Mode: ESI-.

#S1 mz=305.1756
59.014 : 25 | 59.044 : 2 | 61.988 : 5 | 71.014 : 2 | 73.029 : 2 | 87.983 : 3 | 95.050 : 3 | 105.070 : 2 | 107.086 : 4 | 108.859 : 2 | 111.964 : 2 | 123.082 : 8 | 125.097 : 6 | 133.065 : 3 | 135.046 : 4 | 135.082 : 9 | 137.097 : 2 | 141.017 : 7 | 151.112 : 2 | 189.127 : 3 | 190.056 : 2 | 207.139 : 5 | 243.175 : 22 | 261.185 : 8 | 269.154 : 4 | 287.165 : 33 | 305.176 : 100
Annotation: The ion is C18H25O4-. Likely class: Fatty Acyls. Collision energy 27.5.
Peak assignments: 59.014 C2H3O2-; 71.014 C3H3O2-; 73.029 C3H5O2-; 95.050 C6H7O-; 105.070 C8H9-; 107.086 C8H11-; 123.082 C8H11O-; 125.097 C8H13O-; 135.046 C8H7O2-; 135.082 C9H11O-; 137.097 C9H13O-; 151.112 C10H15O-; 207.139 C13H19O2-; 243.175 C17H23O-; 269.154 C18H21O2-; 287.165 C18H23O3-; 305.176 precursor

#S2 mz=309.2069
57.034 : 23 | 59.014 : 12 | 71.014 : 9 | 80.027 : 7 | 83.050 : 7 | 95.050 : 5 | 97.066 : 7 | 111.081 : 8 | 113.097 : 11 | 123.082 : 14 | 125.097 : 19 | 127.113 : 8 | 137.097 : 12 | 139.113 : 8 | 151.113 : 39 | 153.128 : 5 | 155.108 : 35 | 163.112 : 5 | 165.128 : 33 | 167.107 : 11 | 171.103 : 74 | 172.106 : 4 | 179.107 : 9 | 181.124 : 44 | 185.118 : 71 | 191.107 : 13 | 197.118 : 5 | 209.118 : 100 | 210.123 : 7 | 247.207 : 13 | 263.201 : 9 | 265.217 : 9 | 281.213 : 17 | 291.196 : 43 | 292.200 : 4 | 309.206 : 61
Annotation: The ion is C18H29O4-. Collision energy 27.5.
Peak assignments: 57.034 C3H5O-; 59.014 C2H3O2-; 71.014 C3H3O2-; 83.050 C5H7O-; 95.050 C6H7O-; 97.066 C6H9O-; 111.081 C7H11O-; 113.097 C7H13O-; 123.082 C8H11O-; 125.097 C8H13O-; 127.113 C8H15O-; 137.097 C9H13O-; 139.113 C9H15O-; 151.113 C10H15O-; 153.128 C10H17O-; 155.108 C9H15O2-; 163.112 C11H15O-; 165.128 C11H17O-; 167.107 C10H15O2-; 171.103 C9H15O3-; 179.107 C11H15O2-; 181.124 C11H17O2-; 185.118 C10H17O3-; 191.107 C12H15O2-; 197.118 C11H17O3-; 209.118 C12H17O3-; 247.207 C17H27O-; 263.201 C17H27O2-; 265.217 C17H29O2-; 281.213 C17H29O3-; 291.196 C18H27O3-; 309.206 precursor

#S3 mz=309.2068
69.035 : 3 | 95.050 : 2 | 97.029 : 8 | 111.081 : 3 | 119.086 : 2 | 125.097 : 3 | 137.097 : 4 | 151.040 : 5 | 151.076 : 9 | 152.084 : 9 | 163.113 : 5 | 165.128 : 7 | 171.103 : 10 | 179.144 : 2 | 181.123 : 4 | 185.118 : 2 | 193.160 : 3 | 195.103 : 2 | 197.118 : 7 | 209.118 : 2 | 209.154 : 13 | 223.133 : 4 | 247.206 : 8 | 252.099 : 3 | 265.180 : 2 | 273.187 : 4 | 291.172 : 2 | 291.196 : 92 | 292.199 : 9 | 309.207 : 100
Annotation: The ion is C18H29O4-. Collision energy 27.5.
Peak assignments: 97.029 C5H5O2-; 151.040 C8H7O3-; 151.076 C9H11O2-; 152.084 C9H12O2-•; 163.113 C11H15O-; 165.128 C11H17O-; 171.103 C9H15O3-; 181.123 C11H17O2-; 197.118 C11H17O3-; 209.154 C13H21O2-; 247.206 C17H27O-; 291.196 C18H27O3-; 309.207 precursor

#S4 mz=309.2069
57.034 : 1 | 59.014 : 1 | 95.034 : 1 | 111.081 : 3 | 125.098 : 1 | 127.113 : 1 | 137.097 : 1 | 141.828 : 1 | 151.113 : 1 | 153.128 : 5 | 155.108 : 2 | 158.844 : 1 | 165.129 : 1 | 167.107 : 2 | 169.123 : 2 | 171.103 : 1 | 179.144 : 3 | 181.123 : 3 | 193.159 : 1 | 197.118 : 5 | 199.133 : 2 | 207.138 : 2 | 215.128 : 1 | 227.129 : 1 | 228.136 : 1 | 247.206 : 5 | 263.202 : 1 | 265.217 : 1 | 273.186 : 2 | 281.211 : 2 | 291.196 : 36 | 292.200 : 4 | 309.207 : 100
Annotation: The ion is C18H29O4-. Collision energy 27.5.
Peak assignments: 111.081 C7H11O-; 153.128 C10H17O-; 155.108 C9H15O2-; 169.123 C10H17O2-; 179.144 C12H19O-; 181.123 C11H17O2-; 197.118 C11H17O3-; 207.138 C13H19O2-; 247.206 C17H27O-; 273.186 C18H25O2-; 291.196 C18H27O3-; 309.207 precursor

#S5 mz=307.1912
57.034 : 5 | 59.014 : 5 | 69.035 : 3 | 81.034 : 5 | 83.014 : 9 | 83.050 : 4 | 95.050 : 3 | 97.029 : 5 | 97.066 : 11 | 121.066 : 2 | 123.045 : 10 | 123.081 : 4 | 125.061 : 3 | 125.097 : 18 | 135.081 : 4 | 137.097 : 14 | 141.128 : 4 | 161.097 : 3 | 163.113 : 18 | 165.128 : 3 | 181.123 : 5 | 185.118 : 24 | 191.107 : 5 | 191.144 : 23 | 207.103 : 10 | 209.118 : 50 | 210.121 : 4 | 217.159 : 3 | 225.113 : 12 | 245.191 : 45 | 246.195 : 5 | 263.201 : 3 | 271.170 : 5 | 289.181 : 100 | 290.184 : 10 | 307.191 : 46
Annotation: The ion is C18H27O4-. Collision energy 27.5.
Peak assignments: 57.034 C3H5O-; 59.014 C2H3O2-; 81.034 C5H5O-; 83.014 C4H3O2-; 83.050 C5H7O-; 97.029 C5H5O2-; 97.066 C6H9O-; 123.045 C7H7O2-; 123.081 C8H11O-; 125.097 C8H13O-; 137.097 C9H13O-; 163.113 C11H15O-; 181.123 C11H17O2-; 185.118 C10H17O3-; 191.107 C12H15O2-; 191.144 C13H19O-; 207.103 C12H15O3-; 209.118 C12H17O3-; 225.113 C12H17O4-; 245.191 C17H25O-; 271.170 C18H23O2-; 289.181 C18H25O3-; 307.191 precursor

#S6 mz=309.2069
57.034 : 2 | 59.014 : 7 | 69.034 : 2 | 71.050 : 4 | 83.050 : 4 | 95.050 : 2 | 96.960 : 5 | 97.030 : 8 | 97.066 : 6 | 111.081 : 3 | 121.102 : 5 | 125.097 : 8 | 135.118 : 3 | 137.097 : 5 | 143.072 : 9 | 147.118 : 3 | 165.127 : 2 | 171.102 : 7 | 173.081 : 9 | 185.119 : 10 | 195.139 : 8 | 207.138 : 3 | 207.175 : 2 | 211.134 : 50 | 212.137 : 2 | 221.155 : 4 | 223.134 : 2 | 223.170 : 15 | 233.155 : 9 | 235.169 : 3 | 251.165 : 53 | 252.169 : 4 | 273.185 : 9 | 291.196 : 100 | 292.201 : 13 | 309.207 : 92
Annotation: The ion is C18H29O4-. Likely class: Fatty Acyls. Collision energy 27.5.
Peak assignments: 59.014 C2H3O2-; 97.030 C5H5O2-; 97.066 C6H9O-; 121.102 C9H13-; 125.097 C8H13O-; 137.097 C9H13O-; 143.072 C7H11O3-; 171.102 C9H15O3-; 173.081 C8H13O4-; 185.119 C10H17O3-; 195.139 C12H19O2-; 211.134 C12H19O3-; 223.170 C14H23O2-; 233.155 C15H21O2-; 251.165 C15H23O3-; 291.196 C18H27O3-; 309.207 precursor

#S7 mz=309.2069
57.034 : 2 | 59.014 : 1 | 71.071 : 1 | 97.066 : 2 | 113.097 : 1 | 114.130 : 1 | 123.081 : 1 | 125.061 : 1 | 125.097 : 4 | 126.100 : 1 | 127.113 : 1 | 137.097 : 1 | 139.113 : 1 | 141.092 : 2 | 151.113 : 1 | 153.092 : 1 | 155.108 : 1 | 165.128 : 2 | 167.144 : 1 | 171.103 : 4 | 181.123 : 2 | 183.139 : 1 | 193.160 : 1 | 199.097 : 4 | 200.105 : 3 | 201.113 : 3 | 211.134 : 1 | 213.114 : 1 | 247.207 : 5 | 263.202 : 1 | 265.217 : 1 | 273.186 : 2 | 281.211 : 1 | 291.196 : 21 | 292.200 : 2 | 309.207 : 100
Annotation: The ion is C18H29O4-. Collision energy 27.5.
Peak assignments: 57.034 C3H5O-; 59.014 C2H3O2-; 97.066 C6H9O-; 113.097 C7H13O-; 125.097 C8H13O-; 127.113 C8H15O-; 137.097 C9H13O-; 139.113 C9H15O-; 141.092 C8H13O2-; 151.113 C10H15O-; 153.092 C9H13O2-; 155.108 C9H15O2-; 165.128 C11H17O-; 171.103 C9H15O3-; 181.123 C11H17O2-; 183.139 C11H19O2-; 199.097 C10H15O4-; 201.113 C10H17O4-; 211.134 C12H19O3-; 247.207 C17H27O-; 291.196 C18H27O3-; 309.207 precursor

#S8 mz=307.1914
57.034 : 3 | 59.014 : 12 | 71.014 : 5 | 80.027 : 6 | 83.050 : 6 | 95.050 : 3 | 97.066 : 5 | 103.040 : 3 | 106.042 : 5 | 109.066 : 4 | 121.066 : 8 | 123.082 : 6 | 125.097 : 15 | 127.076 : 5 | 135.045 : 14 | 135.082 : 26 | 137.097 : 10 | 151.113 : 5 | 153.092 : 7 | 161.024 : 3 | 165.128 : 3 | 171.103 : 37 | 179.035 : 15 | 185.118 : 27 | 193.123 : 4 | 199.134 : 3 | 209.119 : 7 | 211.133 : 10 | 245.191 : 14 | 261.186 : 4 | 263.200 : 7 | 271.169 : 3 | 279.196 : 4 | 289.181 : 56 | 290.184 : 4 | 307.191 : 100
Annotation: The ion is C18H27O4-. Collision energy 27.5.
Peak assignments: 57.034 C3H5O-; 59.014 C2H3O2-; 71.014 C3H3O2-; 80.027 C5H4O-•; 83.050 C5H7O-; 95.050 C6H7O-; 97.066 C6H9O-; 103.040 C4H7O3-; 109.066 C7H9O-; 121.066 C8H9O-; 123.082 C8H11O-; 125.097 C8H13O-; 127.076 C7H11O2-; 135.045 C8H7O2-; 135.082 C9H11O-; 137.097 C9H13O-; 151.113 C10H15O-; 153.092 C9H13O2-; 161.024 C9H5O3-; 165.128 C11H17O-; 171.103 C9H15O3-; 179.035 C9H7O4-; 185.118 C10H17O3-; 193.123 C12H17O2-; 199.134 C11H19O3-; 209.119 C12H17O3-; 245.191 C17H25O-; 261.186 C17H25O2-; 289.181 C18H25O3-; 307.191 precursor

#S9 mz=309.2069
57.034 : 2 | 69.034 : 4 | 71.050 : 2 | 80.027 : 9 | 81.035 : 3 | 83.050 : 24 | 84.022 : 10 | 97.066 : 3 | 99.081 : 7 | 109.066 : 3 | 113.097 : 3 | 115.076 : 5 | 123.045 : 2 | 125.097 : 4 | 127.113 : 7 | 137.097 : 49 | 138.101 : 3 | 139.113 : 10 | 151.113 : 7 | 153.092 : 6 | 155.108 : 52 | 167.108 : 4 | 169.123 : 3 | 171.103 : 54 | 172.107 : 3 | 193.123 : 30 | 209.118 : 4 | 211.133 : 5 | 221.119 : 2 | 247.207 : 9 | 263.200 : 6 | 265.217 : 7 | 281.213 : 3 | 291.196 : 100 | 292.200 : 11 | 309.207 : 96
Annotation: The ion is C18H29O4-. Collision energy 27.5.
Peak assignments: 83.050 C5H7O-; 99.081 C6H11O-; 115.076 C6H11O2-; 125.097 C8H13O-; 127.113 C8H15O-; 137.097 C9H13O-; 139.113 C9H15O-; 151.113 C10H15O-; 153.092 C9H13O2-; 155.108 C9H15O2-; 167.108 C10H15O2-; 171.103 C9H15O3-; 193.123 C12H17O2-; 209.118 C12H17O3-; 211.133 C12H19O3-; 247.207 C17H27O-; 265.217 C17H29O2-; 291.196 C18H27O3-; 309.207 precursor

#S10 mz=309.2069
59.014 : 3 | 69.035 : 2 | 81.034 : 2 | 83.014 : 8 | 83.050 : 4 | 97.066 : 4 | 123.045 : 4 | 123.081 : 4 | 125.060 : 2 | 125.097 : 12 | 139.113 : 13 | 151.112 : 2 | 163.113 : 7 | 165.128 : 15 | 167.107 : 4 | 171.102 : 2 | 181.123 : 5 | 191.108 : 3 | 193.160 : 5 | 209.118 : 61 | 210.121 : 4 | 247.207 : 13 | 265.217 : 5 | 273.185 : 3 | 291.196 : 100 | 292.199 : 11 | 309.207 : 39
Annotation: The ion is C18H29O4-. Likely class: Fatty Acyls. Collision energy 27.5.
Peak assignments: 83.014 C4H3O2-; 83.050 C5H7O-; 97.066 C6H9O-; 123.045 C7H7O2-; 125.097 C8H13O-; 139.113 C9H15O-; 163.113 C11H15O-; 165.128 C11H17O-; 181.123 C11H17O2-; 193.160 C13H21O-; 209.118 C12H17O3-; 247.207 C17H27O-; 291.196 C18H27O3-; 309.207 precursor

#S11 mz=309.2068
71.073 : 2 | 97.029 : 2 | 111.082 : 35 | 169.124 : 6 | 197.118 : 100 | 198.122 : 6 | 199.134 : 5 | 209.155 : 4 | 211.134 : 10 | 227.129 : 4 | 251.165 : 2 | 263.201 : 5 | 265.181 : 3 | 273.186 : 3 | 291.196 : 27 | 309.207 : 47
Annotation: The ion is C18H29O4-. Collision energy 27.5.
Peak assignments: 111.082 C7H11O-; 169.124 C10H17O2-; 197.118 C11H17O3-; 199.134 C11H19O3-; 211.134 C12H19O3-; 291.196 C18H27O3-; 309.207 precursor

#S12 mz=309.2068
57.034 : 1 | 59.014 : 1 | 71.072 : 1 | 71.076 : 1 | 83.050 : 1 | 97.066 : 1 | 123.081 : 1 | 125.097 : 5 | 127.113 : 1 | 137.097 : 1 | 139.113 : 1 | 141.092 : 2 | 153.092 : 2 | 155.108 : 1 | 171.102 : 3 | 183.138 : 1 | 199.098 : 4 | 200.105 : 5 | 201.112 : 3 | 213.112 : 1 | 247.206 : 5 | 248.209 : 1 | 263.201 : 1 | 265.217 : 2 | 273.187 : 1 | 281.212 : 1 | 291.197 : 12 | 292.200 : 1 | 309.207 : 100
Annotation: The ion is C18H29O4-. Collision energy 27.5.
Peak assignments: 57.034 C3H5O-; 59.014 C2H3O2-; 83.050 C5H7O-; 97.066 C6H9O-; 123.081 C8H11O-; 125.097 C8H13O-; 127.113 C8H15O-; 137.097 C9H13O-; 139.113 C9H15O-; 141.092 C8H13O2-; 153.092 C9H13O2-; 155.108 C9H15O2-; 171.102 C9H15O3-; 199.098 C10H15O4-; 265.217 C17H29O2-; 273.187 C18H25O2-; 281.212 C17H29O3-; 291.197 C18H27O3-; 309.207 precursor

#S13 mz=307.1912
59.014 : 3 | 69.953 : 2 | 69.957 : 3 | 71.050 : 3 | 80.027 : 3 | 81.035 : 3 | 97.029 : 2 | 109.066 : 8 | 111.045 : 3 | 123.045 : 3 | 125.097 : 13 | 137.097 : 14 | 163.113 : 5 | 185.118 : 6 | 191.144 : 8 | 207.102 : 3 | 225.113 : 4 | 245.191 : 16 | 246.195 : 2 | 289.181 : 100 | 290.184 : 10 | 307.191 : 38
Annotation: The ion is C18H27O4-. Collision energy 27.5.
Peak assignments: 109.066 C7H9O-; 125.097 C8H13O-; 137.097 C9H13O-; 163.113 C11H15O-; 185.118 C10H17O3-; 191.144 C13H19O-; 225.113 C12H17O4-; 245.191 C17H25O-; 289.181 C18H25O3-; 307.191 precursor

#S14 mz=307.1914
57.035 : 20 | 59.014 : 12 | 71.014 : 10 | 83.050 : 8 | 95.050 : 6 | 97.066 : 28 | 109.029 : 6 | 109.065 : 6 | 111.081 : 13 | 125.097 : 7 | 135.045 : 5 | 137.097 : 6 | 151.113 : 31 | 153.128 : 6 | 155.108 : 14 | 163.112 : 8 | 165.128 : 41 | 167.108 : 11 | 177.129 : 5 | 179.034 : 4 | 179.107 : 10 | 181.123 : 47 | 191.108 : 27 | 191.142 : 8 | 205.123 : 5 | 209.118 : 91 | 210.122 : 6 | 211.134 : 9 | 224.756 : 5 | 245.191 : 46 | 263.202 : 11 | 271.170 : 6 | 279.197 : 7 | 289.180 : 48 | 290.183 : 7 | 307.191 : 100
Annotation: The ion is C18H27O4-. Collision energy 27.5.
Peak assignments: 57.035 C3H5O-; 59.014 C2H3O2-; 71.014 C3H3O2-; 83.050 C5H7O-; 95.050 C6H7O-; 97.066 C6H9O-; 109.029 C6H5O2-; 109.065 C7H9O-; 111.081 C7H11O-; 125.097 C8H13O-; 135.045 C8H7O2-; 137.097 C9H13O-; 151.113 C10H15O-; 155.108 C9H15O2-; 165.128 C11H17O-; 167.108 C10H15O2-; 177.129 C12H17O-; 179.107 C11H15O2-; 181.123 C11H17O2-; 191.108 C12H15O2-; 209.118 C12H17O3-; 211.134 C12H19O3-; 245.191 C17H25O-; 263.202 C17H27O2-; 271.170 C18H23O2-; 279.197 C17H27O3-; 307.191 precursor

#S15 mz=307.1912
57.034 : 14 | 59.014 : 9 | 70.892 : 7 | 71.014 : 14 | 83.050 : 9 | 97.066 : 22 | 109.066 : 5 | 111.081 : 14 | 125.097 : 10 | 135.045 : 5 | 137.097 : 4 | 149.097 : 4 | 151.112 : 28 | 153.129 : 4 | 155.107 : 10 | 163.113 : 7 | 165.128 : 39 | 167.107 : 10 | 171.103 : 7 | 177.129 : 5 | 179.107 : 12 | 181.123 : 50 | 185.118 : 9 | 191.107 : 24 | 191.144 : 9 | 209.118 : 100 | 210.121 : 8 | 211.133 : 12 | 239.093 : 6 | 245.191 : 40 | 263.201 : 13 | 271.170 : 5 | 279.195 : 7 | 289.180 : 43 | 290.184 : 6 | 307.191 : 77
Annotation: The ion is C18H27O4-. Collision energy 27.5.
Peak assignments: 57.034 C3H5O-; 59.014 C2H3O2-; 71.014 C3H3O2-; 83.050 C5H7O-; 97.066 C6H9O-; 109.066 C7H9O-; 111.081 C7H11O-; 125.097 C8H13O-; 135.045 C8H7O2-; 137.097 C9H13O-; 149.097 C10H13O-; 151.112 C10H15O-; 153.129 C10H17O-; 155.107 C9H15O2-; 163.113 C11H15O-; 165.128 C11H17O-; 167.107 C10H15O2-; 171.103 C9H15O3-; 177.129 C12H17O-; 179.107 C11H15O2-; 181.123 C11H17O2-; 191.107 C12H15O2-; 191.144 C13H19O-; 209.118 C12H17O3-; 245.191 C17H25O-; 271.170 C18H23O2-; 307.191 precursor

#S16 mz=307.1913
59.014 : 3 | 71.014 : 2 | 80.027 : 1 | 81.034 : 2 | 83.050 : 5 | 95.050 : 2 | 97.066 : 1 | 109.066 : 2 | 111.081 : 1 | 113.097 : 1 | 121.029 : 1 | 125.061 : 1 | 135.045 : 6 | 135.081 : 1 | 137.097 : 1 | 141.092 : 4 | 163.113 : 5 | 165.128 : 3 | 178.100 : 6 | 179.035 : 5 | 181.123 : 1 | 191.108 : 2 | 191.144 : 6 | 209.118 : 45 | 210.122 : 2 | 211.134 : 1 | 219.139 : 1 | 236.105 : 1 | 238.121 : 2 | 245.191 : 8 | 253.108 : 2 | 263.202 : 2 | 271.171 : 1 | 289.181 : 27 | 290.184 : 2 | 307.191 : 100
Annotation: The ion is C18H27O4-. Collision energy 27.5.
Peak assignments: 59.014 C2H3O2-; 81.034 C5H5O-; 83.050 C5H7O-; 109.066 C7H9O-; 135.045 C8H7O2-; 141.092 C8H13O2-; 163.113 C11H15O-; 165.128 C11H17O-; 178.100 C11H14O2-•; 179.035 C9H7O4-; 191.144 C13H19O-; 209.118 C12H17O3-; 245.191 C17H25O-; 263.202 C17H27O2-; 289.181 C18H25O3-; 307.191 precursor

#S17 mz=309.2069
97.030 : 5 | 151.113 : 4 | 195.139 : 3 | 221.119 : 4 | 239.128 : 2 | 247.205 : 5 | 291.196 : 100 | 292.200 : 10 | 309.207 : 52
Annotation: The ion is C18H29O4-. Collision energy 27.5.
Peak assignments: 97.030 C5H5O2-; 291.196 C18H27O3-; 309.207 precursor

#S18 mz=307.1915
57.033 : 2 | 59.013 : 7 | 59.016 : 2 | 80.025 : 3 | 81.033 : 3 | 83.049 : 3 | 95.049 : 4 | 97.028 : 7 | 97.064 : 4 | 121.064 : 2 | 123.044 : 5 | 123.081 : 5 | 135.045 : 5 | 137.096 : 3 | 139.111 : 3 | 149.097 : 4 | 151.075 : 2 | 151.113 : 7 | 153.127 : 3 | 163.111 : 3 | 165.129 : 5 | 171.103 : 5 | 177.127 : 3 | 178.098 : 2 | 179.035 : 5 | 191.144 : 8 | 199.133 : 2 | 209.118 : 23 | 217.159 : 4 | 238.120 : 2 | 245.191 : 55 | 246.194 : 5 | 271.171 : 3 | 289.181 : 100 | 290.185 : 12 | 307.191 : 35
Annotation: The ion is C18H27O4-. Collision energy 27.5.
Peak assignments: 123.081 C8H11O-; 135.045 C8H7O2-; 149.097 C10H13O-; 151.113 C10H15O-; 165.129 C11H17O-; 171.103 C9H15O3-; 179.035 C9H7O4-; 191.144 C13H19O-; 209.118 C12H17O3-; 217.159 C15H21O-; 245.191 C17H25O-; 289.181 C18H25O3-; 307.191 precursor

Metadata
Source given for the study: Coffea arabica
MS platform: Q Exactive
Project: Reference metabolome of Coffea arabica, several tissues, redundant spectra removed
